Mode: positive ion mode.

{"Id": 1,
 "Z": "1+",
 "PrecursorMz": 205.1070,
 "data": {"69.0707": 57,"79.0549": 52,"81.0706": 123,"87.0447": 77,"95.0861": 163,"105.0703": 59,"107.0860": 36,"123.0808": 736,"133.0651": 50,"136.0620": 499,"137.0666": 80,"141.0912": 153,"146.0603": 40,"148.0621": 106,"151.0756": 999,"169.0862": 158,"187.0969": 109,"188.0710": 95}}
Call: Fragments: 169.0862 C9H13O3+, 151.0756 C9H11O2+, 141.0912 C8H13O2+, 123.0808 C8H11O+, 95.0861 C7H11+, 81.0706 C6H9+. Ion C9H17O5+, likely [M+H]+ of C9H16O5; structure open. Confidence 0.98. tR 573 s.

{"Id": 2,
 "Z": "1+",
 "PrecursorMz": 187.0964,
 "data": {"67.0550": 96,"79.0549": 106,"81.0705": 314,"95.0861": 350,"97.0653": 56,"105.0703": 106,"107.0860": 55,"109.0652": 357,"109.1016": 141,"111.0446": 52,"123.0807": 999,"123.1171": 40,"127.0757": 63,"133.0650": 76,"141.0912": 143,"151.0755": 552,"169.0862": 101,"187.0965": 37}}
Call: Main product ions: 151.0755 C9H11O2+, 123.0807 C8H11O+, 109.0652 C7H9O+. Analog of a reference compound (CC=CC(CC(=O)O)CC(=O)O); mass difference +14.0157, +CH2. That gives C9H14O4 ([M+H]+). The formula is firmer than the structure. tR 573 s.

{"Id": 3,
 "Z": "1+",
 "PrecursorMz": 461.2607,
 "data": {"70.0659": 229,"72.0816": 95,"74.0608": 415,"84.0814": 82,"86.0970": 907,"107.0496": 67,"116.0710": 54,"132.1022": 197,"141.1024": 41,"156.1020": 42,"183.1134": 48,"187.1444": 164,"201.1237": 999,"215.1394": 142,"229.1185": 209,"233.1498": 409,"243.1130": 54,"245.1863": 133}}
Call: Peaks explained: 201.1237 C9H17N2O3+, 86.0970 C5H12N+. Ion C20H37N4O8+, likely [M+H]+ of C20H36N4O8; structure open. Confidence 0.97. tR 573 s.
Chance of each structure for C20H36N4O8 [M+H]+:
- CC(C)CC(NC(=O)C(NC(=O)C(NC(=O)C(N)CCC(=O)O)C(C)C)C(C)O)C(=O)O (in silico) (8%)
- CCC(C)C(NC(=O)C(NC(=O)C(NC(=O)C(N)CCC(=O)O)C(C)C)C(C)O)C(=O)O (in silico) (3%)
- not listed (89%)

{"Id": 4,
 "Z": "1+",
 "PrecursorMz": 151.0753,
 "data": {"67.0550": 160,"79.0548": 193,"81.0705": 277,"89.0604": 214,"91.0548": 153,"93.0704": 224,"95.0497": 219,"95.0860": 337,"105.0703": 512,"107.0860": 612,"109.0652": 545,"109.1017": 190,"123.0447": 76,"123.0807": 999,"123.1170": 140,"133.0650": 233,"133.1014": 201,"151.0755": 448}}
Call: Assigned ions: 123.0807 C8H11O+, 109.0652 C7H9O+, 107.0860 C8H11+, 105.0703 C8H9+. Composition C9H11O2+; not identified further. Confidence 1.00. tR 573 s.

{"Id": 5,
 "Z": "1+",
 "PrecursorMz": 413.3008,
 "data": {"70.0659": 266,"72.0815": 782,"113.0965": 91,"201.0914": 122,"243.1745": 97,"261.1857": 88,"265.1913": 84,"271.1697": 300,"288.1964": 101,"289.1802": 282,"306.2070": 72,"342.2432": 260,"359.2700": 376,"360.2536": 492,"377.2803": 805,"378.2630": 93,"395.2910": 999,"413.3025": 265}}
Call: Ion C22H41N2O5+, likely [M+H]+ of C22H40N2O5; structure open. Confidence 0.91. tR 574 s.

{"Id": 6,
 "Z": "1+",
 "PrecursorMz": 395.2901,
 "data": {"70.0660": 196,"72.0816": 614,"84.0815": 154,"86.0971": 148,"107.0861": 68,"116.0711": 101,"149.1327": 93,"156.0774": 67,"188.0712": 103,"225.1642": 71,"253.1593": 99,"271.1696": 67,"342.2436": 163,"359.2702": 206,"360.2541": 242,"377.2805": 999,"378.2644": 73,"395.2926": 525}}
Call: Fragment formulas: 377.2805 C22H37N2O3+, 360.2541 C22H34NO3+, 72.0816 C4H10N+. Composition C22H39N2O4+; not identified further. Confidence 1.00. Possibly an in-source product of scan 5. tR 574 s.

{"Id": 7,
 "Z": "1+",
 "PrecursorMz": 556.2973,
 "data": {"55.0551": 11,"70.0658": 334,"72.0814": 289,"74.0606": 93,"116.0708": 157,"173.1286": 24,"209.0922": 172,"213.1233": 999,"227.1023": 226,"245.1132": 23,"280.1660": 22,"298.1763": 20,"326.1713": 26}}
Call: Composition C25H42N5O9+; not identified further. Class: Polypeptides. Confidence 0.99. tR 575 s.

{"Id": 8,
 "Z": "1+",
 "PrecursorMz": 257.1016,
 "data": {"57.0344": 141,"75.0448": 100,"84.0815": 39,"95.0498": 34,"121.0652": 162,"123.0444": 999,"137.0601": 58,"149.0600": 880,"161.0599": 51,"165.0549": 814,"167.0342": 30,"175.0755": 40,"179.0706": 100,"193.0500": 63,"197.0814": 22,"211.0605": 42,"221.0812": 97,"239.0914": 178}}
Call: Fragments: 239.0914 C12H15O5+, 165.0549 C9H9O3+, 149.0600 C9H9O2+, 123.0444 C7H7O2+. Ion C12H17O6+, likely [M+H]+ of C12H16O6; structure open. Confidence 0.87. tR 576 s.

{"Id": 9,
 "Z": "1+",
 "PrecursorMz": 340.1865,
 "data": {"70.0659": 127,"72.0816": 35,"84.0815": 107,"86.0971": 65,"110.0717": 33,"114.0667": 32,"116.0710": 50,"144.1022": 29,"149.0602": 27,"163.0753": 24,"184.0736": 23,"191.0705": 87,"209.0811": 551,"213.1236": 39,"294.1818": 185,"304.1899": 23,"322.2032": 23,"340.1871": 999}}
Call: Peaks explained: 294.1818 C15H24N3O3+, 209.0811 C11H13O4+, 191.0705 C11H11O3+, 86.0971 C5H12N+, 84.0815 C5H10N+, 70.0659 C4H8N+. Tentative composition C16H26N3O5+. Confidence 0.76. tR 576 s.

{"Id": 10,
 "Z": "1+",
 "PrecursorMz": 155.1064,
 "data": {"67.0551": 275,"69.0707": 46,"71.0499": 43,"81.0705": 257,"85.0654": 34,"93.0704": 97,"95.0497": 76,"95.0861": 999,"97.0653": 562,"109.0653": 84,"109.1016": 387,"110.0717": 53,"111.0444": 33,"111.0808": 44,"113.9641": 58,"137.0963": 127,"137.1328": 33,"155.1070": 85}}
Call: Fragment formulas: 109.1016 C8H13+, 97.0653 C6H9O+, 95.0861 C7H11+. Ion C9H15O2+, likely [M+H]+ of C9H14O2; structure open. Confidence 0.82. tR 577 s.
Chance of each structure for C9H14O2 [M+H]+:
- 5-pent-1-enyloxolan-2-one, CCCC=CC1CCC(=O)O1 (21%)
- not listed (79%)

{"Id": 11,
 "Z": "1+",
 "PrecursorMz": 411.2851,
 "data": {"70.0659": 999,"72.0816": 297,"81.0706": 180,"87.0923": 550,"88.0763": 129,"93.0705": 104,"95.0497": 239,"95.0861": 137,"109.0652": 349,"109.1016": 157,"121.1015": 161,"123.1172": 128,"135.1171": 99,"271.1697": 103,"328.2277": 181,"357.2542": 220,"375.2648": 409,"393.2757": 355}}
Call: Fragment formulas: 393.2757 C22H37N2O4+, 375.2648 C22H35N2O3+, 109.0652 C7H9O+, 87.0923 C4H11N2+, 72.0816 C4H10N+, 70.0659 C4H8N+. Ion C22H39N2O5+, likely [M+H]+ of C22H38N2O5; structure open. Confidence 0.89. tR 577 s.

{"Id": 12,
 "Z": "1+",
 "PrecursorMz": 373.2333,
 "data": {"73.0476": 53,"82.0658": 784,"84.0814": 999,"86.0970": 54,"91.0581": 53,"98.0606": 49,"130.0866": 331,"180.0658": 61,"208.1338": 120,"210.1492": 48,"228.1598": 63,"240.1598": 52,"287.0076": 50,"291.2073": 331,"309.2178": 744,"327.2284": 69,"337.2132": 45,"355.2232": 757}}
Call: Assigned ions: 84.0814 C5H10N+, 82.0658 C5H8N+. Ion C18H33N2O6+, likely [M+H]+ of C18H32N2O6; structure open. Class: Carboxylic acids and derivatives. Confidence 0.93. tR 578 s.

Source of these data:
Sample origin: Mus musculus
Instrument: Q-Exactive
Study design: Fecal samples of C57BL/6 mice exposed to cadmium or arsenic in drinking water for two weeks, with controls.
Sample metadata: material: feces; medium: drinking water; time: 2 weeks exposure; strain: C57BL/6; method: nanoLC Q-Exactive positive DDA
Title: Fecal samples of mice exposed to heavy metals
